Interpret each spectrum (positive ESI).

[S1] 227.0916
91.055:7[C7H7+] 95.048:6[C6H7O+] 99.045:5[C5H7O2+] 103.055:7[C8H7+] 105.033:31[C7H5O+] 106.038:5 107.045:5 109.063:6 111.040:6 114.053:9 120.023:5 121.066:11[C8H9O+] 123.043:20[C7H7O2+] 124.048:6 125.062:11[C7H9O2+] 126.054:11 134.034:10 137.060:16[C8H9O2+ (C3H6O3 lost)] 138.057:7 142.087:23 142.978:5 145.015:6[C5H5O5+ (C6H10 lost)] 149.061:41[C9H9O2+ (C2H6O3 lost)] 150.063:6 151.045:5 152.044:8 153.055:11[C8H9O3+ (C3H6O2 lost)] 154.088:5 155.031:8 159.050:9 166.050:16 167.070:100[C9H11O3+ (C2H4O2 lost)] 168.074:9 170.057:5 177.055:5[C10H9O3+ (CH6O2 lost)] 184.061:18
Best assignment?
Ion formula C11H15O5+; adduct and structure open. Confidence 0.96. RT = 0.4 min

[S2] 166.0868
77.038:3 79.055:6[C6H7+ from *c1ccccc1] 80.051:2 84.959:2 91.055:13[C7H7+ benzyl/tropylium] 93.069:4[C7H9+ from *Cc1ccccc1] 95.050:11[C6H7O+ (C3H5NO lost)] 102.969:1 103.054:78[C8H7+ (CH5NO2 lost)] 104.057:7 105.045:9 106.038:2 107.048:3[C7H7O+ (C2H5NO lost)] 119.071:3 120.081:100[C8H10N+ phenylalanine immonium] 121.083:9 122.095:4 129.023:2
What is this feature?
Level 2: Phenylalanine | C9H11NO2 | [M+H]+ | NC(Cc1ccccc1)C(=O)O. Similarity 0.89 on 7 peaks. RT = 0.5 min

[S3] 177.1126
67.054:5[C5H7+] 71.049:7[C4H7O+] 79.053:13[C6H7+ (C2H10O4 lost)] 81.070:14[C6H9+ (C2H8O4 lost)] 95.047:8 95.086:24[C7H11+ (CH6O4 lost)] 97.064:100[C6H9O+ (C2H8O3 lost)] 98.069:9 99.081:5[C6H11O+ (C2H6O3 lost)] 105.044:5 105.071:4 112.990:4 113.061:4 123.081:6[C8H11O+ (3 H2O lost)] 141.092:12[C8H13O2+ (2 H2O lost)] 147.035:4
What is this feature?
C8H17O4+; most likely C8H16O4 as [M+H]+. No structure assigned. Confidence 0.96. RT = 0.7 min.
Chance of each structure for C8H16O4 [M+H]+: 0.14 CC(O)C1(O)CCC(O)OC1C (in silico) | 0.10 2,4,6-trimethyloxane-3,4,5-triol, CC1OC(C)C(O)C(C)(O)C1O | 0.76 none of these

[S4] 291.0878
93.031:1 95.050:2 105.032:1 111.044:3[C6H7O2+] 119.049:5[C8H7O+] 123.044:65[C7H7O2+] 124.048:4 127.038:2[C6H7O3+] 133.065:2[C9H9O+] 135.048:1 137.023:2[C7H5O3+] 137.060:3 139.040:100[C7H7O3+] 140.043:6 141.044:1 143.049:7[C10H7O+] 145.067:1 147.045:37[C9H7O2+] 148.048:3 149.059:2 151.041:5[C8H7O3+] 151.076:2 161.061:14[C10H9O2+] 162.065:3 163.040:6[C9H7O3+] 165.056:9[C9H9O3+] 177.054:3[C10H9O3+] 179.072:8[C10H11O3+] 189.056:4[C11H9O3+] 207.067:12[C11H11O4+ (C4H4O2 lost)] 208.069:2 217.076:2 239.055:1 259.116:3
Annotation?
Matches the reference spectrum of epicatechin. Formula C15H14O6, ion [M+H]+, structure Oc1cc(O)c2c(c1)OC(c1ccc(O)c(O)c1)C(O)C2. Alternative with the same formula: 3`,4,4`,5,7-Pentahydroxyflavan (Oc1cc(O)c2c(c1)OC(c1ccc(O)c(O)c1)CC2O). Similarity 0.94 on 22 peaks. RT = 1.5 min

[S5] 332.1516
105.034:24[C7H5O+ benzoyl] 106.037:2 139.041:5[C7H7O3+] 149.060:100[C9H9O2+ from *CCOC(=O)c1ccccc1] 150.063:11 179.000:1 197.015:2 215.025:1
Which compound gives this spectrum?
[M+NH4]+ of C18H18O5: Diethylene glycol dibenzoate, O=C(OCCOCCOC(=O)c1ccccc1)c1ccccc1. Class: Benzene and substituted derivatives. Confidence 0.97. RT = 1.7 min.
Chance of each structure for C18H18O5 [M+NH4]+: 0.97 Diethylene glycol dibenzoate, O=C(OCCOCCOC(=O)c1ccccc1)c1ccccc1 | 0.03 none of these

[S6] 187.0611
71.013:7[C3H3O2+] 81.034:5[C5H5O+] 84.021:11 91.054:5[C7H7+ (CH4O5 lost)] 109.026:5 111.007:16[C5H3O3+ (C3H8O2 lost)] 111.046:9[C6H7O2+ (C2H4O3 lost)] 112.015:62 126.030:6 127.039:100[C6H7O3+ (C2H4O2 lost)] 128.043:5 141.055:18[C7H9O3+ (CH2O2 lost)] 155.037:17
Annotation?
C8H11O5+; most likely C8H10O5 as [M+H]+. No structure assigned. Confidence 0.94. RT = 1.8 min.
Chance of each structure for C8H10O5 [M+H]+: 0.09 COC1=CC(=O)C(OC)(OC)C1=O (in silico) | 0.03 COC1=CC(=O)C(O)C(OC)C1=O (in silico) | 0.88 none of these

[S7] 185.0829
79.019:4[C5H3O+] 81.036:7 83.051:5 93.034:8[C6H5O+ (C3H8O3 lost)] 94.043:9 95.014:46[C5H3O2+ (C4H10O2 lost)] 95.050:13[C6H7O+ (C3H6O3 lost)] 95.087:7[C7H11+ (C2H2O4 lost)] 97.021:4 99.045:17[C5H7O2+ (C4H6O2 lost)] 107.012:5 107.049:4[C7H7O+ (C2H6O3 lost)] 109.066:8[C7H9O+ (C2H4O3 lost)] 110.037:69 111.045:62[C6H7O2+ (C3H6O2 lost)] 112.014:4 121.039:13 121.066:5[C8H9O+ (CH2O2 + H2O lost)] 123.009:5 124.054:8 125.061:100[C7H9O2+ (C2H4O2 lost)] 127.040:45[C6H7O3+ (C3H6O lost)] 131.976:4 139.041:91[C7H7O3+ (C2H6O lost)] 140.042:6 145.020:4 153.056:37[C8H9O3+ (CH4O lost)] 154.064:50 155.035:20[C7H7O4+ (C2H6 lost)] 155.066:8 169.051:5[C8H9O4+ (CH4 lost)] 170.059:7
Which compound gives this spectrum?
C9H13O4+; most likely C9H12O4 as [M+H]+. No structure assigned. Confidence 0.98. RT = 2.5 min.
Chance of each structure for C9H12O4 [M+H]+: 0.37 3,4,5-Trimethoxyphenol, COc1cc(O)cc(OC)c1OC | 0.06 2,4,5-trimethoxyphenol, COc1cc(OC)c(OC)cc1O | 0.06 2,3,5-trimethoxyphenol, COc1cc(O)c(OC)c(OC)c1 | 0.51 none of these

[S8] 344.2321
89.061:22[C4H9O2+ from *CCOCCO] 105.034:100[C7H5O+] 106.038:12 123.045:3 123.081:3 125.061:3 133.088:22[C6H13O3+ from *CCOCCOCCO] 153.060:3 154.063:4 163.077:99[C10H11O2+] 164.077:16 177.115:6 181.041:3 185.082:6[C9H13O4+] 199.060:4 209.085:3 217.080:5 225.044:3 243.053:6 261.068:6 285.067:3
Annotation?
[M+NH4]+ of C14H30O8: heptaethylene glycol, OCCOCCOCCOCCOCCOCCOCCO. Confidence 0.94. RT = 2.6 min.
Chance of each structure for C14H30O8 [M+NH4]+: 0.94 heptaethylene glycol, OCCOCCOCCOCCOCCOCCOCCO | 0.06 none of these

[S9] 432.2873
87.045:7[C4H7O2+] 89.061:100[C4H9O2+] 104.109:4 105.035:7[C7H5O+] 133.088:98[C6H13O3+] 134.093:6 149.065:4 151.041:4 167.067:4 175.098:6[C8H15O4+] 177.115:40 178.122:4 184.083:5[C5H14NO6+] 185.053:4 203.063:10 213.047:7 219.060:4 221.140:7[C10H21O5+] 229.078:4 231.057:23 233.081:5 239.131:11 241.078:4 241.106:4 243.056:7 247.030:4 249.070:34 251.094:4 257.072:8 261.073:7 275.086:9 285.072:6 303.089:5 327.206:4 371.239:5 415.258:15[C18H39O10+ (NH3 lost)]
Identity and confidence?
Ion formula C18H42NO10+; adduct and structure open. Class: Organooxygen compounds. Confidence 1.00. RT = 3.0 min

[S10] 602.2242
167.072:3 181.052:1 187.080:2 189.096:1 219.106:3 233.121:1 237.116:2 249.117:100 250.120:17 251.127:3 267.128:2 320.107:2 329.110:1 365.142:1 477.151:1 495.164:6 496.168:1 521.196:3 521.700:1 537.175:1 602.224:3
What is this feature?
Ion formula C29H33N5NaO8+; adduct and structure open. This ion alone may not settle the call. Confidence 0.93. RT = 3.1 min

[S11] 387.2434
79.056:19[C6H7+] 81.071:26[C6H9+] 83.085:20[C6H11+] 93.071:10[C7H9+] 95.086:10[C7H11+] 97.065:9[C6H9O+] 97.103:47[C7H13+] 107.087:41[C8H11+] 109.105:14 111.083:12 121.103:14[C9H13+] 125.098:100[C8H13O+] 131.088:11 135.081:12[C9H11O+] 137.098:8[C9H13O+] 143.111:10 147.119:9[C11H15+] 149.063:20 149.098:10 153.094:20 155.072:9[C8H11O3+] 171.105:35 189.115:48 227.061:25 227.131:22[C12H19O4+] 245.075:26 255.073:9 263.086:32 269.111:10 285.105:8 287.129:11 293.214:12[C18H29O3+ (C2H6O4 lost)] 301.103:19 351.189:9 369.202:13 387.243:37[precursor]
What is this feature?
Ion formula C20H35O7+; adduct and structure open. Confidence 0.97. RT = 4.7 min

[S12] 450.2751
79.055:2 83.087:2 97.102:13[C7H13+] 107.088:3 109.103:1 111.083:1 125.098:35[C8H13O+] 126.100:2 135.082:3 143.109:5[C8H15O2+] 149.061:2 153.094:6 163.077:1 171.104:21 172.106:2 189.114:33 190.117:4 215.020:1 227.064:2 227.131:100 228.134:12 245.072:4 245.142:56 246.145:8 263.085:5 301.099:5 319.114:2 333.172:3 397.228:17 398.232:4 415.238:31[C21H35O8+ (H2O + NH3 lost)] 416.241:6 417.243:2 447.243:2 447.279:2 448.245:2
What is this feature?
Ion formula C21H40NO9+; adduct and structure open. Class: Glycerolipids. Confidence 1.00. RT = 4.9 min

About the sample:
Organism: Homo sapiens
Acquired on: maXis
Preparation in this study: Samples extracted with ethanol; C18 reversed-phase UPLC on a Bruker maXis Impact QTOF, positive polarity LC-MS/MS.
This injection: material: oral cavity swab; clinical group: healthy late preterm infant; method: C18 RP-UPLC maXis Impact positive mode
Keywords: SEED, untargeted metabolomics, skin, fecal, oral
